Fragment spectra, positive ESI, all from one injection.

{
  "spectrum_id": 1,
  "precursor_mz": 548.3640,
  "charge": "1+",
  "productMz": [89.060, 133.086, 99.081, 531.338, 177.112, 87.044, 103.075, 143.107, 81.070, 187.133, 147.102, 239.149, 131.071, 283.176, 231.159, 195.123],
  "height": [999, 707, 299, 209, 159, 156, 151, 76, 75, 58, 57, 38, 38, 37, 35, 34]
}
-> Ion C24H54NO12+, likely [M+NH4]+ of C24H50O12; structure open. Likely class: Organooxygen compounds. Estimated probability 0.99. Eluted at 5.2 min.
Assigned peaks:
81.070 = C6H9+
87.044 = C4H7O2+
89.060 = C4H9O2+
99.081 = C6H11O+
103.075 = C5H11O2+
133.086 = C6H13O3+
143.107 = C8H15O2+
147.102 = C7H15O3+
177.112 = C8H17O4+
187.133 = C10H19O3+
531.338 = C24H51O12+ loss of NH3

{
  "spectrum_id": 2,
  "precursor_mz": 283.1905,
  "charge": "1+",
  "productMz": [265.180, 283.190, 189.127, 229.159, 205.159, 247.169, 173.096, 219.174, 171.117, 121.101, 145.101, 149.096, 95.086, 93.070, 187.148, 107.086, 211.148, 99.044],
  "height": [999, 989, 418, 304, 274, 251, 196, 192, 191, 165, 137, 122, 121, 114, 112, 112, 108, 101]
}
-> Ion C16H27O4+, likely [M+H]+ of C16H26O4; structure open. Estimated probability 0.98. Eluted at 5.3 min.
Assigned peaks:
93.070 = C7H9+
95.086 = C7H11+
99.044 = C5H7O2+
107.086 = C8H11+
121.101 = C9H13+
145.101 = C11H13+
149.096 = C10H13O+
171.117 = C13H15+
187.148 = C14H19+ loss of C2H8O4
189.127 = C13H17O+ loss of C3H10O3
205.159 = C14H21O+ loss of C2H6O3
211.148 = C16H19+ loss of H8O4
219.174 = C15H23O+ loss of CH2O2 + H2O
229.159 = C16H21O+ loss of 3 H2O
247.169 = C16H23O2+ loss of 2 H2O
265.180 = C16H25O3+ loss of H2O
283.190 = precursor

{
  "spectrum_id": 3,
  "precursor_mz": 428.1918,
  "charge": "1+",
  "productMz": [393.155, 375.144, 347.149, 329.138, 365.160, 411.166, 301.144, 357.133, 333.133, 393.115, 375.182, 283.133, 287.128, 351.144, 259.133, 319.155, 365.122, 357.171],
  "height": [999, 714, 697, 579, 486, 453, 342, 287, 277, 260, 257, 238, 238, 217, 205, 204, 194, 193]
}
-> Ion C20H30NO9+, likely [M+NH4]+ of C20H26O9; structure open. Estimated probability 0.96. Eluted at 5.3 min.
Assigned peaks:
259.133 = C16H19O3+
283.133 = C18H19O3+
287.128 = C17H19O4+
301.144 = C18H21O4+
319.155 = C18H23O5+
329.138 = C19H21O5+ loss of CH9NO4
333.133 = C18H21O6+ loss of C2H9NO3
347.149 = C19H23O6+ loss of CH7NO3
351.144 = C18H23O7+ loss of C2H7NO2
357.133 = C20H21O6+ loss of H9NO3
365.160 = C19H25O7+ loss of CH5NO2
375.144 = C20H23O7+ loss of 2 H2O + NH3
393.155 = C20H25O8+ loss of H2O + NH3

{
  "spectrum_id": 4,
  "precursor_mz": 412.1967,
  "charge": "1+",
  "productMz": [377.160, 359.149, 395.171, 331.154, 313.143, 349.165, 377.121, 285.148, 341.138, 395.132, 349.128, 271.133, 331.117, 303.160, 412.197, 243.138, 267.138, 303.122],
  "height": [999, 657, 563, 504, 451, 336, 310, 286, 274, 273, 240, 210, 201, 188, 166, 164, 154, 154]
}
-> Ion C20H30NO8+, likely [M+NH4]+ of C20H26O8; structure open. Estimated probability 0.96. Eluted at 5.3 min.
Assigned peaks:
243.138 = C16H19O2+
267.138 = C18H19O2+
271.133 = C17H19O3+
285.148 = C18H21O3+
303.122 = C17H19O5+
303.160 = C18H23O4+
313.143 = C19H21O4+ loss of CH9NO4
331.117 = C18H19O6+ loss of C2H11NO2
331.154 = C19H23O5+ loss of CH7NO3
341.138 = C20H21O5+ loss of H9NO3
349.128 = C18H21O7+ loss of C2H9NO
349.165 = C19H25O6+ loss of CH5NO2
359.149 = C20H23O6+ loss of 2 H2O + NH3
377.160 = C20H25O7+ loss of H2O + NH3
395.171 = C20H27O8+ loss of NH3
412.197 = precursor

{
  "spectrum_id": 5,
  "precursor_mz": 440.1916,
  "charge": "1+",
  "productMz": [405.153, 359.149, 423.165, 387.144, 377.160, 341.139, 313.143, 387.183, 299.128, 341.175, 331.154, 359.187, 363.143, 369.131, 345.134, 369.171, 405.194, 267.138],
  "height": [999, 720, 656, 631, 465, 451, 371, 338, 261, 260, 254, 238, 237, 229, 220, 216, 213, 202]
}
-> Ion C21H30NO9+, likely [M+NH4]+ of C21H26O9; structure open. Estimated probability 0.97. Eluted at 5.3 min.
Assigned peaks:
267.138 = C18H19O2+
299.128 = C18H19O4+
313.143 = C19H21O4+
331.154 = C19H23O5+
341.139 = C20H21O5+ loss of CH9NO4
345.134 = C19H21O6+ loss of C2H9NO3
359.149 = C20H23O6+ loss of CH7NO3
363.143 = C19H23O7+ loss of C2H7NO2
377.160 = C20H25O7+ loss of CH5NO2
387.144 = C21H23O7+ loss of 2 H2O + NH3
405.153 = C21H25O8+ loss of H2O + NH3
423.165 = C21H27O9+ loss of NH3

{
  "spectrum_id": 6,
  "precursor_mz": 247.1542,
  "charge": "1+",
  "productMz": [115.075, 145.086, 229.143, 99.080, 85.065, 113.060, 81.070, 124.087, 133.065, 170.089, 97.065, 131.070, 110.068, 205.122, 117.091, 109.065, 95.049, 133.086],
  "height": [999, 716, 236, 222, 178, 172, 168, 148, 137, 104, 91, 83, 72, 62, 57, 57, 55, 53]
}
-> Ion C12H23O5+, likely [M+H]+ of C12H22O5; structure open. Estimated probability 0.95. Eluted at 5.3 min.
Assigned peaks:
81.070 = C6H9+
85.065 = C5H9O+
95.049 = C6H7O+
97.065 = C6H9O+
99.080 = C6H11O+
109.065 = C7H9O+
113.060 = C6H9O2+
115.075 = C6H11O2+
117.091 = C6H13O2+
131.070 = C6H11O3+
133.065 = C9H9O+
133.086 = C6H13O3+
145.086 = C7H13O3+
229.143 = C12H21O4+ loss of H2O

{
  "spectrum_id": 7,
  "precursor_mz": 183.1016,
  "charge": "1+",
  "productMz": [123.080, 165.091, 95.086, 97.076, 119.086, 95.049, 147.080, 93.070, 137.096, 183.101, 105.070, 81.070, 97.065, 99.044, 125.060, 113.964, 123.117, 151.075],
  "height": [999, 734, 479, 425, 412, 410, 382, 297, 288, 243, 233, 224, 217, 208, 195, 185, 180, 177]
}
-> The ion is C10H15O3+. Estimated probability 1.00. Eluted at 5.3 min.
Assigned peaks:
81.070 = C6H9+
93.070 = C7H9+ loss of C3H6O3
95.049 = C6H7O+ loss of C4H8O2
95.086 = C7H11+ loss of C3H4O3
97.065 = C6H9O+ loss of C4H6O2
99.044 = C5H7O2+ loss of C5H8O
105.070 = C8H9+ loss of C2H6O3
119.086 = C9H11+ loss of CH2O2 + H2O
123.080 = C8H11O+ loss of C2H4O2
125.060 = C7H9O2+ loss of C3H6O
137.096 = C9H13O+ loss of CH2O2
147.080 = C10H11O+ loss of 2 H2O
151.075 = C9H11O2+ loss of CH4O
165.091 = C10H13O2+ loss of H2O
183.101 = precursor

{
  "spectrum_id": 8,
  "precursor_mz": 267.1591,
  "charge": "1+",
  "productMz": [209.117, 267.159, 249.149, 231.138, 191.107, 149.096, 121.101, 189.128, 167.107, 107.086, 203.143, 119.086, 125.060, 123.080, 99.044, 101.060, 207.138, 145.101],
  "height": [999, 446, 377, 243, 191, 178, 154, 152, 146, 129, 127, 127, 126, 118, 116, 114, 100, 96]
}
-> The ion is C15H23O4+. Estimated probability 1.00. Eluted at 5.3 min.
Assigned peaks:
99.044 = C5H7O2+
101.060 = C5H9O2+
107.086 = C8H11+
119.086 = C9H11+
121.101 = C9H13+
123.080 = C8H11O+
125.060 = C7H9O2+
145.101 = C11H13+
149.096 = C10H13O+
167.107 = C10H15O2+
189.128 = C13H17O+ loss of C2H6O3
191.107 = C12H15O2+ loss of C3H8O2
203.143 = C14H19O+ loss of CH2O2 + H2O
207.138 = C13H19O2+ loss of C2H4O2
209.117 = C12H17O3+ loss of C3H6O
231.138 = C15H19O2+ loss of 2 H2O
249.149 = C15H21O3+ loss of H2O
267.159 = precursor

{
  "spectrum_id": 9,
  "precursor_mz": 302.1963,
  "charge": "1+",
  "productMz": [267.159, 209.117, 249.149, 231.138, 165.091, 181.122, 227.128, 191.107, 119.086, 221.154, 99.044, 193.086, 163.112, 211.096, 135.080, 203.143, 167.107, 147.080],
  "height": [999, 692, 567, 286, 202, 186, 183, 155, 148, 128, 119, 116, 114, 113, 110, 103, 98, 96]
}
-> The ion is C15H28NO5+. Estimated probability 1.00. Eluted at 5.3 min.
Assigned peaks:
99.044 = C5H7O2+
119.086 = C9H11+
135.080 = C9H11O+
147.080 = C10H11O+
163.112 = C11H15O+
165.091 = C10H13O2+
167.107 = C10H15O2+
181.122 = C11H17O2+
191.107 = C12H15O2+
203.143 = C14H19O+ loss of CH9NO4
209.117 = C12H17O3+ loss of C3H11NO2
221.154 = C14H21O2+ loss of CH7NO3
227.128 = C12H19O4+ loss of C3H9NO
231.138 = C15H19O2+ loss of H9NO3
249.149 = C15H21O3+ loss of 2 H2O + NH3
267.159 = C15H23O4+ loss of H2O + NH3

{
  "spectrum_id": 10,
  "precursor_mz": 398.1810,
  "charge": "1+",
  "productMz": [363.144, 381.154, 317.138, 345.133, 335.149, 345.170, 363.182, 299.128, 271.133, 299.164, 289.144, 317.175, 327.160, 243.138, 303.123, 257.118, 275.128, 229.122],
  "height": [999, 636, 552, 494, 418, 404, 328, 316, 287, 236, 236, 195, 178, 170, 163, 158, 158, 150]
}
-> Ion C19H28NO8+, likely [M+NH4]+ of C19H24O8; structure open. Estimated probability 0.99. Eluted at 5.3 min.
Assigned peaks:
229.122 = C15H17O2+
243.138 = C16H19O2+
257.118 = C16H17O3+
271.133 = C17H19O3+
275.128 = C16H19O4+
289.144 = C17H21O4+
299.128 = C18H19O4+ loss of CH9NO4
303.123 = C17H19O5+ loss of C2H9NO3
317.138 = C18H21O5+ loss of CH7NO3
335.149 = C18H23O6+ loss of CH5NO2
345.133 = C19H21O6+ loss of 2 H2O + NH3
363.144 = C19H23O7+ loss of H2O + NH3
381.154 = C19H25O8+ loss of NH3

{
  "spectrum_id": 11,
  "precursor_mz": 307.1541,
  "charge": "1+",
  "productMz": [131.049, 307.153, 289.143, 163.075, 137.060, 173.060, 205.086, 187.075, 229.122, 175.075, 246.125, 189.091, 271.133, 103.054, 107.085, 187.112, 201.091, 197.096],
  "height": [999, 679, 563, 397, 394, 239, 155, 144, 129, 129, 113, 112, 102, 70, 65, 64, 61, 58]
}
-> The ion is C17H23O5+. Estimated probability 1.00. Eluted at 5.3 min.
Assigned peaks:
103.054 = C8H7+
107.085 = C8H11+
131.049 = C9H7O+
137.060 = C8H9O2+
163.075 = C10H11O2+
173.060 = C11H9O2+
175.075 = C11H11O2+
187.075 = C12H11O2+
187.112 = C13H15O+
189.091 = C12H13O2+
197.096 = C14H13O+
201.091 = C13H13O2+
205.086 = C12H13O3+
229.122 = C15H17O2+ loss of C2H6O3
246.125 = C15H18O3+•
271.133 = C17H19O3+ loss of 2 H2O
289.143 = C17H21O4+ loss of H2O
307.153 = precursor

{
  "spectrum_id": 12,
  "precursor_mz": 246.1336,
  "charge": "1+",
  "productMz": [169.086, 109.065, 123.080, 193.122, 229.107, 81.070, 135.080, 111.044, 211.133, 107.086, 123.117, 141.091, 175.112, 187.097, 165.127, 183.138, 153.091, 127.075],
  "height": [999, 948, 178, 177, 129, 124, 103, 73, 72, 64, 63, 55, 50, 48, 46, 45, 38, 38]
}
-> Ion C11H20NO5+, likely [M+NH4]+ of C11H16O5; structure open. Estimated probability 0.99. Eluted at 5.4 min.
Assigned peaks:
81.070 = C6H9+
107.086 = C8H11+
109.065 = C7H9O+
111.044 = C6H7O2+
123.080 = C8H11O+
123.117 = C9H15+
135.080 = C9H11O+
141.091 = C8H13O2+
169.086 = C9H13O3+ loss of C2H7NO2
187.097 = C9H15O4+ loss of C2H5NO
229.107 = C11H17O5+ loss of NH3

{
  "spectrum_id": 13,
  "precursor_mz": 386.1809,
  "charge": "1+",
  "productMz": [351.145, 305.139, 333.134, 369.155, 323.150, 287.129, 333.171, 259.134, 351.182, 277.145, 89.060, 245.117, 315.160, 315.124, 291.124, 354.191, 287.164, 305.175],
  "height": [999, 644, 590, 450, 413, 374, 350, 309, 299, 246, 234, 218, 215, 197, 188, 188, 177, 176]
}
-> Ion C18H28NO8+, likely [M+NH4]+ of C18H24O8; structure open. Estimated probability 0.96. Eluted at 5.4 min.
Assigned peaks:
89.060 = C4H9O2+
245.117 = C15H17O3+
259.134 = C16H19O3+
287.129 = C17H19O4+ loss of CH9NO4
291.124 = C16H19O5+ loss of C2H9NO3
305.139 = C17H21O5+ loss of CH7NO3
315.124 = C18H19O5+ loss of H9NO3
333.134 = C18H21O6+ loss of 2 H2O + NH3
351.145 = C18H23O7+ loss of H2O + NH3
369.155 = C18H25O8+ loss of NH3

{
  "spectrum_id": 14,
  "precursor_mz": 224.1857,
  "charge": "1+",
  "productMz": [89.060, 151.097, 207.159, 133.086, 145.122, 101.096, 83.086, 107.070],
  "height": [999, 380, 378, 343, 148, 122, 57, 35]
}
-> [M+NH4]+ of C10H22O4: Triethylene glycol monobutyl ether, CCCCOCCOCCOCCO. Likely class: Organooxygen compounds. Estimated probability 0.96. Eluted at 5.4 min.
Candidates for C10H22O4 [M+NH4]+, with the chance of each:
96% Triethylene glycol monobutyl ether, CCCCOCCOCCOCCO
4% something else
Assigned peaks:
83.086 = C6H11+
89.060 = C4H9O2+ from *CCOCCO
101.096 = C6H13O+ from *CCOCCCC
145.122 = C8H17O2+ from *CCOCCOCCCC
151.097 = C6H15O4+ from *OCCOCCOCCO
207.159 = C10H23O4+ loss of NH3

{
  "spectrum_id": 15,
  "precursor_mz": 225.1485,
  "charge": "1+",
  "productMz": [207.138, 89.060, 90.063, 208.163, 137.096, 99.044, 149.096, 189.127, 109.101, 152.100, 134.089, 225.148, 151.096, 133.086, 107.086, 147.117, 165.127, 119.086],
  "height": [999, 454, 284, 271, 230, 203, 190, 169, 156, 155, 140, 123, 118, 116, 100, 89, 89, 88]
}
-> The ion is C13H21O3+. Estimated probability 1.00. Eluted at 5.4 min.
Assigned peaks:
99.044 = C5H7O2+
107.086 = C8H11+
109.101 = C8H13+
119.086 = C9H11+
137.096 = C9H13O+ loss of C4H8O2
147.117 = C11H15+ loss of C2H6O3
149.096 = C10H13O+ loss of C3H8O2
165.127 = C11H17O+ loss of C2H4O2
189.127 = C13H17O+ loss of 2 H2O
207.138 = C13H19O2+ loss of H2O
225.148 = precursor

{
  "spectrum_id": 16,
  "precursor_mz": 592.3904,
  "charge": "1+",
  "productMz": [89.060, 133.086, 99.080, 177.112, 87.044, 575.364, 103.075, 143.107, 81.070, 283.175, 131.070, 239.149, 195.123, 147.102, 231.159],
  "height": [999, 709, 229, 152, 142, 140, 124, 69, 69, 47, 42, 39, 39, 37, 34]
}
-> Level 3: related to the [M+NH4]+ ion of dodecaethylene glycol, OCCOCCOCCOCCOCCOCCOCCOCCOCCOCCOCCOCCO, with +C2H4 (+28.0313 Da). Likely C26H54O13, observed as [M+NH4]+. Treat the relationship as a lead only. Eluted at 5.4 min.
Assigned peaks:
87.044 = C4H7O2+
89.060 = C4H9O2+
131.070 = C6H11O3+
133.086 = C6H13O3+
177.112 = C8H17O4+
575.364 = C26H55O13+ loss of NH3

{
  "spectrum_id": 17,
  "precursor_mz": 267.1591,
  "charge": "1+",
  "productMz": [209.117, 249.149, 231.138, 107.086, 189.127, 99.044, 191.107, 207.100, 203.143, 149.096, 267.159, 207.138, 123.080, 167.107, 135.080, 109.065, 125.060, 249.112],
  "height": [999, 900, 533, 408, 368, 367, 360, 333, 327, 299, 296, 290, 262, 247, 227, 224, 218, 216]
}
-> The ion is C15H23O4+. Estimated probability 1.00. Eluted at 5.4 min.
Assigned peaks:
99.044 = C5H7O2+
107.086 = C8H11+
109.065 = C7H9O+
123.080 = C8H11O+
125.060 = C7H9O2+
135.080 = C9H11O+
149.096 = C10H13O+
167.107 = C10H15O2+
189.127 = C13H17O+ loss of C2H6O3
191.107 = C12H15O2+ loss of C3H8O2
203.143 = C14H19O+ loss of CH2O2 + H2O
207.138 = C13H19O2+ loss of C2H4O2
209.117 = C12H17O3+ loss of C3H6O
231.138 = C15H19O2+ loss of 2 H2O
249.149 = C15H21O3+ loss of H2O
267.159 = precursor

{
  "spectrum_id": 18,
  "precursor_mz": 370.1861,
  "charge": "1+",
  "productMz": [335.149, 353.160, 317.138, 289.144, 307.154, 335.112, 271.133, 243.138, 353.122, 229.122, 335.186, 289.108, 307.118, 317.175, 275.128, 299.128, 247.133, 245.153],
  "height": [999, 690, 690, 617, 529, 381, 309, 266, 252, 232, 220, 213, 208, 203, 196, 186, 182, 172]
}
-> Ion C18H28NO7+, likely [M+NH4]+ of C18H24O7; structure open. Estimated probability 0.99. Eluted at 5.4 min.
Assigned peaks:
229.122 = C15H17O2+
243.138 = C16H19O2+
245.153 = C16H21O2+
247.133 = C15H19O3+
271.133 = C17H19O3+ loss of CH9NO4
275.128 = C16H19O4+ loss of C2H9NO3
289.108 = C16H17O5+ loss of C2H11NO2
289.144 = C17H21O4+ loss of CH7NO3
299.128 = C18H19O4+ loss of H9NO3
307.118 = C16H19O6+ loss of C2H9NO
307.154 = C17H23O5+ loss of CH5NO2
317.138 = C18H21O5+ loss of 2 H2O + NH3
335.149 = C18H23O6+ loss of H2O + NH3
353.160 = C18H25O7+ loss of NH3

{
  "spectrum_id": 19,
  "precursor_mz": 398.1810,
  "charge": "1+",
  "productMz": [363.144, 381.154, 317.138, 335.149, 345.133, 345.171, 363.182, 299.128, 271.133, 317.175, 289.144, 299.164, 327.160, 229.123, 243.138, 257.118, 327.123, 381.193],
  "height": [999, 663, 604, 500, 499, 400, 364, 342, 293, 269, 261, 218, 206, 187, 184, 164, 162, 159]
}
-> Ion C19H28NO8+, likely [M+NH4]+ of C19H24O8; structure open. Estimated probability 0.98. Eluted at 5.5 min.
Assigned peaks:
229.123 = C15H17O2+
243.138 = C16H19O2+
257.118 = C16H17O3+
271.133 = C17H19O3+
289.144 = C17H21O4+
299.128 = C18H19O4+ loss of CH9NO4
317.138 = C18H21O5+ loss of CH7NO3
327.123 = C19H19O5+ loss of H9NO3
335.149 = C18H23O6+ loss of CH5NO2
345.133 = C19H21O6+ loss of 2 H2O + NH3
363.144 = C19H23O7+ loss of H2O + NH3
381.154 = C19H25O8+ loss of NH3

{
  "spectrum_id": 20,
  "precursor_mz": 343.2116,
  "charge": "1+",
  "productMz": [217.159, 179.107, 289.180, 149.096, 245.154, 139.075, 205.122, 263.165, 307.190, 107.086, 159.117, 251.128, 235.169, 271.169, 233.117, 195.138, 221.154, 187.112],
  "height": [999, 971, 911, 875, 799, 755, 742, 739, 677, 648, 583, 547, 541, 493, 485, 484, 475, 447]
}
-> The ion is C18H31O6+. Estimated probability 1.00. Eluted at 5.5 min.
Assigned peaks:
107.086 = C8H11+
139.075 = C8H11O2+
149.096 = C10H13O+
159.117 = C12H15+
179.107 = C11H15O2+
187.112 = C13H15O+
195.138 = C12H19O2+
217.159 = C15H21O+
221.154 = C14H21O2+
235.169 = C15H23O2+
245.154 = C16H21O2+ loss of C2H10O4
263.165 = C16H23O3+ loss of C2H8O3
271.169 = C18H23O2+ loss of H8O4
289.180 = C18H25O3+ loss of 3 H2O
307.190 = C18H27O4+ loss of 2 H2O

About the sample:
Source given for the study: environmental samples
Acquired on: Q Exactive
Study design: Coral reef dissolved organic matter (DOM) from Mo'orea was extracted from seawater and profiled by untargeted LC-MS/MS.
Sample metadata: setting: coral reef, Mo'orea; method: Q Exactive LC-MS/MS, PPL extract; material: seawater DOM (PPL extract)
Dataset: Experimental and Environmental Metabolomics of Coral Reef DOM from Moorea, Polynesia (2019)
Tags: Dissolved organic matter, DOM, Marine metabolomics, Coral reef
